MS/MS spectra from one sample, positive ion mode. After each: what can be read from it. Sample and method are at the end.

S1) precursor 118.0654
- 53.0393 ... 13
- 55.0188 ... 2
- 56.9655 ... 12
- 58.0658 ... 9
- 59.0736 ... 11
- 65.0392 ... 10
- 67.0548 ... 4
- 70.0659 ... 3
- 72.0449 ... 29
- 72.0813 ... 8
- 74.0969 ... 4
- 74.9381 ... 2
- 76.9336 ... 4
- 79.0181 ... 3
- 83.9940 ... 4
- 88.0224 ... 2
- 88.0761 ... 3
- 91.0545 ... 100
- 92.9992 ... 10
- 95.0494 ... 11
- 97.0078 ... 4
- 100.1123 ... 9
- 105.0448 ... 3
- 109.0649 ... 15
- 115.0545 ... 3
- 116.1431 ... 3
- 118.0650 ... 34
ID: Ion formula C8H8N+; adduct and structure open. (p = 0.90). RT = 39.2 min.
Peak formulas, by exact mass: m/z 118.0650 C8H8N+ (precursor) | m/z 91.0545 C7H7+ loss of HCN | m/z 65.0392 C5H5+ loss of C3H3N | m/z 53.0393 C4H5+ loss of C4H3N

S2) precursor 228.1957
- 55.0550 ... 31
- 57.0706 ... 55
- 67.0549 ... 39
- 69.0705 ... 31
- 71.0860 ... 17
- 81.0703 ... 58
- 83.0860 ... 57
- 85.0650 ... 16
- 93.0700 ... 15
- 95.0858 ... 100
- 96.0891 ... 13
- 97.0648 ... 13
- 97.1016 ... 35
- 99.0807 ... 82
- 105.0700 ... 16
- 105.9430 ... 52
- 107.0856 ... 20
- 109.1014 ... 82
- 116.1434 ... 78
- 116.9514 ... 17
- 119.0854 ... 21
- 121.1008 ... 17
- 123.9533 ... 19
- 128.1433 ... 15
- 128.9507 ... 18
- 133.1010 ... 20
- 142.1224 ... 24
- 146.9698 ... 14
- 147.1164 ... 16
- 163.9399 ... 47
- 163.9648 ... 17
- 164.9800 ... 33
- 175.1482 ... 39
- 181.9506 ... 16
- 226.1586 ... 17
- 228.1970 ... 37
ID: Ion formula C13H26NO2+; adduct and structure open. (p = 1.00). RT = 39.2 min.
Peak formulas, by exact mass: m/z 228.1970 C13H26NO2+ (precursor) | m/z 175.1482 C13H19+ loss of 2 H2O + NH3 | m/z 147.1164 C11H15+ loss of C2H11NO2 | m/z 133.1010 C10H13+ loss of C3H13NO2 | m/z 121.1008 C9H13+ | m/z 119.0854 C9H11+ | m/z 109.1014 C8H13+ | m/z 107.0856 C8H11+ | m/z 105.0700 C8H9+ | m/z 99.0807 C6H11O+ | m/z 97.1016 C7H13+ | m/z 97.0648 C6H9O+ | m/z 95.0858 C7H11+ | m/z 93.0700 C7H9+ | m/z 85.0650 C5H9O+ | m/z 83.0860 C6H11+ | m/z 81.0703 C6H9+ | m/z 71.0860 C5H11+ | m/z 69.0705 C5H9+ | m/z 67.0549 C5H7+ | m/z 57.0706 C4H9+ | m/z 55.0550 C4H7+

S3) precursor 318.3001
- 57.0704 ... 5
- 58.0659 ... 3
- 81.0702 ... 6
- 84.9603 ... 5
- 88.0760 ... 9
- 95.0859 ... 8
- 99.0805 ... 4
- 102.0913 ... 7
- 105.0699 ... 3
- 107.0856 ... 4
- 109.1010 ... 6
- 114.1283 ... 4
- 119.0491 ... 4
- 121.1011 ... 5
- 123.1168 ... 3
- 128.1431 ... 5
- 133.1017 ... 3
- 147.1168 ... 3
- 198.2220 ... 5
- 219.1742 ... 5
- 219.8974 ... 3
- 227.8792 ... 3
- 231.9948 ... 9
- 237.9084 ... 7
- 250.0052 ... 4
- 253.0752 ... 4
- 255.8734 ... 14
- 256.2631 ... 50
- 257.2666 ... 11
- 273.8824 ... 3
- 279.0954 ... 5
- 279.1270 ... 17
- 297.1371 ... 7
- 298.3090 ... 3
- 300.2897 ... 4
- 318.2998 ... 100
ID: Ion formula C18H40NO3+; adduct and structure open. (p = 0.97). RT = 39.2 min.
Peak formulas, by exact mass: m/z 318.2998 C18H40NO3+ (precursor) | m/z 300.2897 C18H38NO2+ loss of H2O | m/z 256.2631 C16H34NO+ loss of C2H6O2 | m/z 198.2220 C13H28N+ | m/z 147.1168 C11H15+ | m/z 133.1017 C10H13+ | m/z 128.1431 C8H18N+ | m/z 123.1168 C9H15+ | m/z 121.1011 C9H13+ | m/z 114.1283 C7H16N+ | m/z 109.1010 C8H13+ | m/z 107.0856 C8H11+ | m/z 105.0699 C8H9+ | m/z 102.0913 C5H12NO+ | m/z 99.0805 C6H11O+ | m/z 95.0859 C7H11+ | m/z 88.0760 C4H10NO+ | m/z 81.0702 C6H9+ | m/z 58.0659 C3H8N+ | m/z 57.0704 C4H9+

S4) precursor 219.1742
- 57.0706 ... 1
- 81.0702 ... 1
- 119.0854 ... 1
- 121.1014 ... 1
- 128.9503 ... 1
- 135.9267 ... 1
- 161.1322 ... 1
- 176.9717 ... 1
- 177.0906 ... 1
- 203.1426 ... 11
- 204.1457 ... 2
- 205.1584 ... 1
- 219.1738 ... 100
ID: Ion formula C15H23O+; adduct and structure open. May be an in-source fragment. (p = 1.00). RT = 39.2 min.
Peak formulas, by exact mass: m/z 219.1738 C15H23O+ (precursor) | m/z 205.1584 C14H21O+ loss of CH2 | m/z 203.1426 C14H19O+ loss of CH4 | m/z 161.1322 C12H17+ loss of C3H6O | m/z 121.1014 C9H13+ loss of C6H10O | m/z 119.0854 C9H11+ | m/z 81.0702 C6H9+ | m/z 57.0706 C4H9+

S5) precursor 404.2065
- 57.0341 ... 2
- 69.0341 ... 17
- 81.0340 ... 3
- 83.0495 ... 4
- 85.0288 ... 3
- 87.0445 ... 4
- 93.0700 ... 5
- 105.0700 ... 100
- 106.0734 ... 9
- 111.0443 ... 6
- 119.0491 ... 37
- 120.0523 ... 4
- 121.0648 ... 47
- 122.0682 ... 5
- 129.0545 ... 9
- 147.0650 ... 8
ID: Likely formula C22H26O6 ([M+NH4]+, ion C22H30NO6+). (p = 0.96). RT = 39.3 min.
Peak formulas, by exact mass: m/z 147.0650 C6H11O4+ | m/z 129.0545 C6H9O3+ | m/z 121.0648 C8H9O+ | m/z 119.0491 C8H7O+ | m/z 111.0443 C6H7O2+ | m/z 105.0700 C8H9+ | m/z 93.0700 C7H9+ | m/z 83.0495 C5H7O+ | m/z 69.0341 C4H5O+
Ranked candidates for C22H26O6 [M+NH4]+: Cc1ccc(C2OC3COC(c4ccc(C)cc4)OC3C(C(O)CO)O2)cc1 (0.47) | Cc1ccc(C2OCC(C(O)C(O)C3COC(c4ccc(C)cc4)O3)O2)cc1 (0.09) | Cc1ccccc1C1OC2COC(c3ccccc3C)OC2C(C(O)CO)O1 (0.04) | Cc1ccc(C2OCC(C3OC(c4ccc(C)cc4)OC3C(O)CO)O2)cc1 (0.03) | something else (0.37)

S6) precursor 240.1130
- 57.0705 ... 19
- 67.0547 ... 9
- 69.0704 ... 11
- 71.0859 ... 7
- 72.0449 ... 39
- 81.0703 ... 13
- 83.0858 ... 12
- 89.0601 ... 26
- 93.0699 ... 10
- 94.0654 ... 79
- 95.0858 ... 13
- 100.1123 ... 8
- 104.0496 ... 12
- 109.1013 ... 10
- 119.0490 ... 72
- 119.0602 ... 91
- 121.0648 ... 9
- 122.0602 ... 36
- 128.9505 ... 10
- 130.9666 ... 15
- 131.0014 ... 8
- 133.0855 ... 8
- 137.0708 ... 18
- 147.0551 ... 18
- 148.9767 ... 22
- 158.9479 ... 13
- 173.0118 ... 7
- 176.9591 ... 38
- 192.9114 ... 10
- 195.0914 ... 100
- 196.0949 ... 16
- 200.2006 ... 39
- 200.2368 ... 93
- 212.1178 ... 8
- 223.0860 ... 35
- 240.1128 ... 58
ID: Likely formula C14H13N3O ([M+H]+, ion C14H14N3O+). (p = 0.92). RT = 39.3 min.
Peak formulas, by exact mass: m/z 240.1128 C14H14N3O+ (precursor) | m/z 223.0860 C14H11N2O+ loss of NH3 | m/z 212.1178 C13H14N3+ loss of CO | m/z 195.0914 C13H11N2+ loss of CH3NO | m/z 147.0551 C8H7N2O+ loss of C6H7N | m/z 137.0708 C7H9N2O+ | m/z 122.0602 C7H8NO+ | m/z 119.0602 C7H7N2+ | m/z 119.0490 C8H7O+ | m/z 104.0496 C7H6N+ | m/z 94.0654 C6H8N+ | m/z 93.0699 C7H9+ | m/z 81.0703 C6H9+ | m/z 72.0449 C3H6NO+ | m/z 69.0704 C5H9+ | m/z 67.0547 C5H7+ | m/z 57.0705 C4H9+

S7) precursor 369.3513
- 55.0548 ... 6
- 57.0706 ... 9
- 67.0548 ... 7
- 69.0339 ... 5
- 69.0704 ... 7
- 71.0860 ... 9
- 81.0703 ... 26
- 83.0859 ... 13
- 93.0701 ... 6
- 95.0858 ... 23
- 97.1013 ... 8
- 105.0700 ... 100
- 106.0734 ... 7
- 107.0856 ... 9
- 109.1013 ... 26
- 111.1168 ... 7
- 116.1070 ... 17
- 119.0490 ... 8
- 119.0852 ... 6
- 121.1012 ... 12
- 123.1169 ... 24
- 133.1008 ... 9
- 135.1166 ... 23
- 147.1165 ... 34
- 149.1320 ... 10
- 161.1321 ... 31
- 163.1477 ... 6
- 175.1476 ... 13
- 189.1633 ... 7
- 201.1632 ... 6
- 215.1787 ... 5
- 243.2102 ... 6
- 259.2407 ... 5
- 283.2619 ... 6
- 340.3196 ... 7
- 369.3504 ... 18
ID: Ion formula C27H45+; adduct and structure open. Class: Steroids and steroid derivatives. (p = 1.00). RT = 39.3 min.
Peak formulas, by exact mass: m/z 369.3504 C27H45+ (precursor) | m/z 243.2102 C18H27+ | m/z 215.1787 C16H23+ | m/z 201.1632 C15H21+ | m/z 189.1633 C14H21+ | m/z 175.1476 C13H19+ | m/z 163.1477 C12H19+ | m/z 161.1321 C12H17+ | m/z 149.1320 C11H17+ | m/z 147.1165 C11H15+ | m/z 135.1166 C10H15+ | m/z 133.1008 C10H13+ | m/z 123.1169 C9H15+ | m/z 121.1012 C9H13+ | m/z 119.0852 C9H11+ | m/z 111.1168 C8H15+ | m/z 109.1013 C8H13+ | m/z 107.0856 C8H11+ | m/z 105.0700 C8H9+ | m/z 97.1013 C7H13+ | m/z 95.0858 C7H11+ | m/z 93.0701 C7H9+ | m/z 83.0859 C6H11+ | m/z 81.0703 C6H9+ | m/z 71.0860 C5H11+ | m/z 69.0704 C5H9+ | m/z 67.0548 C5H7+ | m/z 57.0706 C4H9+ | m/z 55.0548 C4H7+

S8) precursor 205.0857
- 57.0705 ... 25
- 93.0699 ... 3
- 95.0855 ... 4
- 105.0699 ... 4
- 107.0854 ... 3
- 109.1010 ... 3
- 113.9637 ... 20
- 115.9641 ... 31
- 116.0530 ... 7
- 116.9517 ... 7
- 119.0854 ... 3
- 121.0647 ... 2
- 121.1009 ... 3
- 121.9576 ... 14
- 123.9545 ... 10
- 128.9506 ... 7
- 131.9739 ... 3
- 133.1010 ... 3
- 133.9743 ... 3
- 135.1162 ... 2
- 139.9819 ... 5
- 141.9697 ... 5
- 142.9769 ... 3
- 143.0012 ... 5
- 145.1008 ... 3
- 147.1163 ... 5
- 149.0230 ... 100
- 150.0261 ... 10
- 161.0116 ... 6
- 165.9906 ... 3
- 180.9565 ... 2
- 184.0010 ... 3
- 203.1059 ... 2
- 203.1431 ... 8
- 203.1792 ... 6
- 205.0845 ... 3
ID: Ion formula C12H13O3+; adduct and structure open. (p = 0.91). RT = 39.3 min.
Peak formulas, by exact mass: m/z 205.0845 C12H13O3+ (precursor) | m/z 149.0230 C8H5O3+ loss of C4H8 | m/z 105.0699 C8H9+ | m/z 57.0705 C4H9+
Ranked candidates: Monobutyl phthalate, CCCCOC(=O)c1ccccc1C(=O)O as [M+H-H2O]+ (0.25) | c1ccc2c(c1)C1OC1COCC1OC21 as [M+H]+ (0.10) | something else (0.65)

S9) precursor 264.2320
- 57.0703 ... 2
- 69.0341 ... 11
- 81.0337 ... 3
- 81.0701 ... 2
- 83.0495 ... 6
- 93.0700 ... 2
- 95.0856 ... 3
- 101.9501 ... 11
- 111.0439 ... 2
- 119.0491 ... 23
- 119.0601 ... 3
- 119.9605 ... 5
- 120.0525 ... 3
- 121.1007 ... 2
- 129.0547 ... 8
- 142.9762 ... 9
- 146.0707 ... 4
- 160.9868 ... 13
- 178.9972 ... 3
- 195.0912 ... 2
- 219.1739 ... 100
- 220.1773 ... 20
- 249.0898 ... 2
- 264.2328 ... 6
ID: Ion formula C17H30NO+; adduct and structure open. (p = 0.97). RT = 39.4 min.
Peak formulas, by exact mass: m/z 264.2328 C17H30NO+ (precursor) | m/z 219.1739 C15H23O+ loss of C2H7N | m/z 119.0491 C8H7O+ | m/z 83.0495 C5H7O+ | m/z 69.0341 C4H5O+

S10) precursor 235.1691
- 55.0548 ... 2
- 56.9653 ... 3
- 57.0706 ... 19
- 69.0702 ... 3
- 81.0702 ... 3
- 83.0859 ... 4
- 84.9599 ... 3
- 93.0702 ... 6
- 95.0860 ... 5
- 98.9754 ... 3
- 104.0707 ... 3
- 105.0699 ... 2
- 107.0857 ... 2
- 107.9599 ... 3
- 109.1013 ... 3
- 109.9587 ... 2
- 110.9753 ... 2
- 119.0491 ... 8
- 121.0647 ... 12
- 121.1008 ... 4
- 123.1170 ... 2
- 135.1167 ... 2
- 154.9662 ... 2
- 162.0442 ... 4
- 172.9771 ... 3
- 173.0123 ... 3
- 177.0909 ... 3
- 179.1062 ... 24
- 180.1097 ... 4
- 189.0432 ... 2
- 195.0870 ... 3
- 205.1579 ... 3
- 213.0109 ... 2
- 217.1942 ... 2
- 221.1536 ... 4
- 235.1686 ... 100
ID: Ion formula C15H23O2+; adduct and structure open. (p = 1.00). RT = 39.4 min.
Peak formulas, by exact mass: m/z 235.1686 C15H23O2+ (precursor) | m/z 221.1536 C14H21O2+ loss of CH2 | m/z 179.1062 C11H15O2+ loss of C4H8 | m/z 177.0909 C11H13O2+ loss of C4H10 | m/z 135.1167 C10H15+ | m/z 123.1170 C9H15+ | m/z 121.1008 C9H13+ | m/z 121.0647 C8H9O+ | m/z 119.0491 C8H7O+ | m/z 109.1013 C8H13+ | m/z 107.0857 C8H11+ | m/z 105.0699 C8H9+ | m/z 95.0860 C7H11+ | m/z 93.0702 C7H9+ | m/z 83.0859 C6H11+ | m/z 81.0702 C6H9+ | m/z 69.0702 C5H9+ | m/z 57.0706 C4H9+ | m/z 55.0548 C4H7+

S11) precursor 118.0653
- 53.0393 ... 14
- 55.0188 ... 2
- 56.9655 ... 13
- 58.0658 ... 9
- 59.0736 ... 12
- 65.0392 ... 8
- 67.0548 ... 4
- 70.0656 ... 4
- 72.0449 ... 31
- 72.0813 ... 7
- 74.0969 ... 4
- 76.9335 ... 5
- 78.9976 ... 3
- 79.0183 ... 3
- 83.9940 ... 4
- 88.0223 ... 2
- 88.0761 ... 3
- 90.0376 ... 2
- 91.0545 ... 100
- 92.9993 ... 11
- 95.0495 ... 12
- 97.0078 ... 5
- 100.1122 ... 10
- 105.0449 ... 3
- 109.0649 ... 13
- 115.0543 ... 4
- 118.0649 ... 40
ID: Ion formula C8H8N+; adduct and structure open. (p = 0.90). RT = 39.4 min.
Peak formulas, by exact mass: m/z 118.0649 C8H8N+ (precursor) | m/z 91.0545 C7H7+ loss of HCN | m/z 65.0392 C5H5+ loss of C3H3N | m/z 53.0393 C4H5+ loss of C4H3N

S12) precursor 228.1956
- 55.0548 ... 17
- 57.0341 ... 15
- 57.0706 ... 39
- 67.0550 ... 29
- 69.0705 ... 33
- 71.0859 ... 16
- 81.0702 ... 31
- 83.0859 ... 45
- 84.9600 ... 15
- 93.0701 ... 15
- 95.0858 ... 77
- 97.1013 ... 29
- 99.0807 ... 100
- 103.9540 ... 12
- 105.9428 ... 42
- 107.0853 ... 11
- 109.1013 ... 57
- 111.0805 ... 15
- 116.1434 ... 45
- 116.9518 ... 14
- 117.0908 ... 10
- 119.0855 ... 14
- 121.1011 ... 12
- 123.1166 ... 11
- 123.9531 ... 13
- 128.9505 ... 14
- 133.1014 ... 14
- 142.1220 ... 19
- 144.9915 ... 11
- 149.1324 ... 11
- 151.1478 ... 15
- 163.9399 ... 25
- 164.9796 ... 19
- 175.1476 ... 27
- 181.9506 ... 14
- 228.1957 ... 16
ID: Ion formula C13H26NO2+; adduct and structure open. (p = 0.99). RT = 39.4 min.
Peak formulas, by exact mass: m/z 228.1957 C13H26NO2+ (precursor) | m/z 175.1476 C13H19+ loss of 2 H2O + NH3 | m/z 151.1478 C11H19+ loss of C2H7NO2 | m/z 149.1324 C11H17+ loss of C2H9NO2 | m/z 133.1014 C10H13+ loss of C3H13NO2 | m/z 123.1166 C9H15+ | m/z 121.1011 C9H13+ | m/z 119.0855 C9H11+ | m/z 117.0908 C6H13O2+ | m/z 111.0805 C7H11O+ | m/z 109.1013 C8H13+ | m/z 107.0853 C8H11+ | m/z 99.0807 C6H11O+ | m/z 97.1013 C7H13+ | m/z 95.0858 C7H11+ | m/z 93.0701 C7H9+ | m/z 83.0859 C6H11+ | m/z 81.0702 C6H9+ | m/z 71.0859 C5H11+ | m/z 69.0705 C5H9+ | m/z 67.0550 C5H7+ | m/z 57.0706 C4H9+ | m/z 57.0341 C3H5O+ | m/z 55.0548 C4H7+

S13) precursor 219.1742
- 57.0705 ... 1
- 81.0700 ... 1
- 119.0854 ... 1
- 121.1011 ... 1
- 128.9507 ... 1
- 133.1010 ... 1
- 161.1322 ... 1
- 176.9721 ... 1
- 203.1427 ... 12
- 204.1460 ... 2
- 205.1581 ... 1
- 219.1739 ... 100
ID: Ion formula C15H23O+; adduct and structure open. May be an in-source fragment. (p = 1.00). RT = 39.4 min.
Peak formulas, by exact mass: m/z 219.1739 C15H23O+ (precursor) | m/z 205.1581 C14H21O+ loss of CH2 | m/z 203.1427 C14H19O+ loss of CH4 | m/z 161.1322 C12H17+ loss of C3H6O | m/z 133.1010 C10H13+ loss of C5H10O | m/z 121.1011 C9H13+ loss of C6H10O | m/z 119.0854 C9H11+ | m/z 81.0700 C6H9+ | m/z 57.0705 C4H9+

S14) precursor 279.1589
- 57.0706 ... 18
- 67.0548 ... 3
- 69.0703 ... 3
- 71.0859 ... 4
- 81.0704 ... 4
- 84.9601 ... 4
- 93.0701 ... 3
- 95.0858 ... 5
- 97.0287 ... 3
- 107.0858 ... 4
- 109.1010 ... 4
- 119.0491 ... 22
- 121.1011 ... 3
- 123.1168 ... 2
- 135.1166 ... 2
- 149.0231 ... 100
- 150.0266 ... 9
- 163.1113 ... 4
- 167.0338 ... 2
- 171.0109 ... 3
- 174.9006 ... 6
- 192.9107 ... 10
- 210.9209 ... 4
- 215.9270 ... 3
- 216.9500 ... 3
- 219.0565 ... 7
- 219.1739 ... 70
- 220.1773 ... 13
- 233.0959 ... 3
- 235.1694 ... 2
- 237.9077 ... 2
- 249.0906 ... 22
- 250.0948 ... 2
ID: Likely formula C16H22O4 ([M+H]+, ion C16H23O4+). Class: Benzene and substituted derivatives. (p = 0.95). RT = 39.5 min.
Peak formulas, by exact mass: m/z 149.0231 C8H5O3+ | m/z 119.0491 C8H7O+ | m/z 95.0858 C7H11+ | m/z 57.0706 C4H9+
Ranked candidates for C16H22O4 [M+H]+: Dibutyl phthalate, CCCCOC(=O)c1ccccc1C(=O)OCCCC (0.18) | Diisobutyl phthalate, CC(C)COC(=O)c1ccccc1C(=O)OCC(C)C (0.06) | MEHP, CCCCC(CC)COC(=O)c1ccccc1C(=O)O (0.03) | something else (0.73)

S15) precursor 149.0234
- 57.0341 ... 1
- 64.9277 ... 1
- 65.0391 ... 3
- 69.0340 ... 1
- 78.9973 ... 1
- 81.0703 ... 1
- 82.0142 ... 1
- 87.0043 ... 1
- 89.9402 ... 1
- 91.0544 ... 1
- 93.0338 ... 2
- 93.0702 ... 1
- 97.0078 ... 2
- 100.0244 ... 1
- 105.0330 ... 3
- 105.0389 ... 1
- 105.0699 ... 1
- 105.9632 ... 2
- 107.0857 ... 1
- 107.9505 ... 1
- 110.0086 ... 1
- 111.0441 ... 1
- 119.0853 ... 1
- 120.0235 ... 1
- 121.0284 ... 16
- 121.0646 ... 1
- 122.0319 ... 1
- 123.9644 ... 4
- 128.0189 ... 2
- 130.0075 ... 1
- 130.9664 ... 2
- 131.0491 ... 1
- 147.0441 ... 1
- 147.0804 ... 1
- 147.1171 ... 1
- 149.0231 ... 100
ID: Ion formula C8H5O3+; adduct and structure open. May be an in-source fragment. (p = 1.00). RT = 39.5 min.
Peak formulas, by exact mass: m/z 149.0231 C8H5O3+ (precursor) | m/z 121.0284 C7H5O2+ loss of CO | m/z 105.0330 C7H5O+ loss of CO2 | m/z 93.0338 C6H5O+ loss of C2O2 | m/z 65.0391 C5H5+ loss of C3O3

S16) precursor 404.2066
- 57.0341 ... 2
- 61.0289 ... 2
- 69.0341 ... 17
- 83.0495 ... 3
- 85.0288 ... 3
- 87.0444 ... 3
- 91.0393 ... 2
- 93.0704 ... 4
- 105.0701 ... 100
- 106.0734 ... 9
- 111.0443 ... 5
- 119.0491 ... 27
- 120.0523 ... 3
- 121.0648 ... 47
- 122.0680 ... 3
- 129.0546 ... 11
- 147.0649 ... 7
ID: Ion formula C22H30NO6+; adduct and structure open. (p = 1.00). RT = 39.5 min.
Peak formulas, by exact mass: m/z 147.0649 C6H11O4+ | m/z 129.0546 C6H9O3+ | m/z 121.0648 C8H9O+ | m/z 119.0491 C8H7O+ | m/z 111.0443 C6H7O2+ | m/z 105.0701 C8H9+ | m/z 93.0704 C7H9+ | m/z 69.0341 C4H5O+

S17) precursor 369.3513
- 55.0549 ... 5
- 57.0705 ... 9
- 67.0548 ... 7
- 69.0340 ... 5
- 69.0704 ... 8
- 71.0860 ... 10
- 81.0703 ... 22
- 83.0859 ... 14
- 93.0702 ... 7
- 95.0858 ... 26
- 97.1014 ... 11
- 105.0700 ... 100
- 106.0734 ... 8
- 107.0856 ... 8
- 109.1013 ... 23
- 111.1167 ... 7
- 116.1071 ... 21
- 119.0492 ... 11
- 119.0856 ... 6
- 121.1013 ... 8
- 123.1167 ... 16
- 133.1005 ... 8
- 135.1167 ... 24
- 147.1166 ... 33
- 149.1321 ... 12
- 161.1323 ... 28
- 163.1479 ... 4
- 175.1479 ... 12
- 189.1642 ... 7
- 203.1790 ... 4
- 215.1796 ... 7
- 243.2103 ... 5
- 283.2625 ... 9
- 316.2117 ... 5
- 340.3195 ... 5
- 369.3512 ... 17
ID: Ion formula C27H45+; adduct and structure open. Class: Steroids and steroid derivatives. (p = 1.00). RT = 39.5 min.
Peak formulas, by exact mass: m/z 369.3512 C27H45+ (precursor) | m/z 243.2103 C18H27+ | m/z 215.1796 C16H23+ | m/z 203.1790 C15H23+ | m/z 189.1642 C14H21+ | m/z 175.1479 C13H19+ | m/z 163.1479 C12H19+ | m/z 161.1323 C12H17+ | m/z 149.1321 C11H17+ | m/z 147.1166 C11H15+ | m/z 135.1167 C10H15+ | m/z 133.1005 C10H13+ | m/z 123.1167 C9H15+ | m/z 121.1013 C9H13+ | m/z 119.0856 C9H11+ | m/z 111.1167 C8H15+ | m/z 109.1013 C8H13+ | m/z 107.0856 C8H11+ | m/z 105.0700 C8H9+ | m/z 97.1014 C7H13+ | m/z 95.0858 C7H11+ | m/z 93.0702 C7H9+ | m/z 83.0859 C6H11+ | m/z 81.0703 C6H9+ | m/z 71.0860 C5H11+ | m/z 69.0704 C5H9+ | m/z 67.0548 C5H7+ | m/z 57.0705 C4H9+ | m/z 55.0549 C4H7+

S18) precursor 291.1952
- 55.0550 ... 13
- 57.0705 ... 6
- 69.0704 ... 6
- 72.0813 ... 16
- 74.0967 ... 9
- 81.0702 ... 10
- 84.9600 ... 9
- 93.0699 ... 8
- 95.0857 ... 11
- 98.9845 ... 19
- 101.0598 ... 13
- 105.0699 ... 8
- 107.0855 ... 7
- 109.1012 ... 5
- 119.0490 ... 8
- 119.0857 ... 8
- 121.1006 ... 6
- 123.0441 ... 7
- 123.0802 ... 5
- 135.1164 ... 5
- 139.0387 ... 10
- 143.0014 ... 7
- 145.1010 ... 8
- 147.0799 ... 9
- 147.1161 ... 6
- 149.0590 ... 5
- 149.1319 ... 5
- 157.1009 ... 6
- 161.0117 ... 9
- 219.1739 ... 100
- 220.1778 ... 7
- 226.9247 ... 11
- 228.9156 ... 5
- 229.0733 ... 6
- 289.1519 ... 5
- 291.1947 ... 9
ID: Ion formula C18H27O3+; adduct and structure open. (p = 0.98). RT = 39.5 min.
Peak formulas, by exact mass: m/z 291.1947 C18H27O3+ (precursor) | m/z 219.1739 C15H23O+ loss of C3H4O2 | m/z 157.1009 C12H13+ | m/z 149.1319 C11H17+ | m/z 149.0590 C9H9O2+ | m/z 147.1161 C11H15+ | m/z 147.0799 C10H11O+ | m/z 145.1010 C11H13+ | m/z 139.0387 C7H7O3+ | m/z 135.1164 C10H15+ | m/z 123.0802 C8H11O+ | m/z 123.0441 C7H7O2+ | m/z 121.1006 C9H13+ | m/z 119.0857 C9H11+ | m/z 119.0490 C8H7O+ | m/z 109.1012 C8H13+ | m/z 107.0855 C8H11+ | m/z 105.0699 C8H9+ | m/z 101.0598 C5H9O2+ | m/z 95.0857 C7H11+ | m/z 93.0699 C7H9+ | m/z 81.0702 C6H9+ | m/z 69.0704 C5H9+ | m/z 57.0705 C4H9+ | m/z 55.0550 C4H7+

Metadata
Sample origin: Nelumbo nucifera
Acquired on: Q Exactive
Study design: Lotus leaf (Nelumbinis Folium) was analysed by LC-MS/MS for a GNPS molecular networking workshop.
This injection: material: leaf; method: Q Exactive
Study: Workshop molecular network
MassIVE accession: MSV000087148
